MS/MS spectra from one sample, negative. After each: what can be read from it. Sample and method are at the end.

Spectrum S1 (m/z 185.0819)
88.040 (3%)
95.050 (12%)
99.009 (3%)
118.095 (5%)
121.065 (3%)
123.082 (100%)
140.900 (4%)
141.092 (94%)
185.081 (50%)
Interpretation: Likely formula C9H14O4 ([M-H]-, ion C9H13O4-). Confidence 0.97.
Annotated peaks: m/z 95.050 C6H7O- (C3H6O3 lost); m/z 123.082 C8H11O- (CH2O3 lost); m/z 141.092 C8H13O2- (CO2 lost)

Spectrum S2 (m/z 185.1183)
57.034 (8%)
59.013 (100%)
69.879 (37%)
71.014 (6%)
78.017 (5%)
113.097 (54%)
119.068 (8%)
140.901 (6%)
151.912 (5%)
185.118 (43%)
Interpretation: Ion formula C10H17O3-; adduct and structure open. Confidence 0.99.
Annotated peaks: m/z 57.034 C3H5O-; m/z 59.013 C2H3O2-; m/z 71.014 C3H3O2-; m/z 113.097 C7H13O- (C3H4O2 lost); m/z 185.118 C10H17O3- precursor

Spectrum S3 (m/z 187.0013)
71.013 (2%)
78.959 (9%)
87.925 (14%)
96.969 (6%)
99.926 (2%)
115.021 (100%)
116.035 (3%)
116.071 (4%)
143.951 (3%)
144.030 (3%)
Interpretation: Unassigned.

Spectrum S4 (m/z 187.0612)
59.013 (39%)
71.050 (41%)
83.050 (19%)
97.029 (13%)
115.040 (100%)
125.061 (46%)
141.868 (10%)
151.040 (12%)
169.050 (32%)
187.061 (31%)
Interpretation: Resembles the [M-H]- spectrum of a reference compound (CCOC(=O)CCC(=O)C(=O)OCC, m/z 201.0768); the precursor differs by -CH2. Formula C8H12O5, [M-H]-. Suggests one CH2 fewer (demethylated form or lower homolog). The scaffold is a hypothesis.
Annotated peaks: m/z 59.013 C2H3O2-; m/z 71.050 C4H7O-; m/z 83.050 C5H7O-; m/z 97.029 C5H5O2- (C3H6O3 lost); m/z 115.040 C5H7O3- (C3H4O2 lost); m/z 125.061 C7H9O2- (CH2O3 lost); m/z 151.040 C8H7O3- (2 H2O lost); m/z 169.050 C8H9O4- (H2O lost); m/z 187.061 C8H11O5- precursor

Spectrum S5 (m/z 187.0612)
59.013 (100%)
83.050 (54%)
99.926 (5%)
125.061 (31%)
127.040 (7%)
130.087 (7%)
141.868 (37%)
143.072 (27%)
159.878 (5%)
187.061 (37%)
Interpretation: Likely formula C8H12O5 ([M-H]-, ion C8H11O5-). Confidence 0.92.
Annotated peaks: m/z 59.013 C2H3O2-; m/z 83.050 C5H7O-; m/z 125.061 C7H9O2- (CH2O3 lost); m/z 127.040 C6H7O3- (C2H4O2 lost); m/z 143.072 C7H11O3- (CO2 lost); m/z 187.061 C8H11O5- precursor
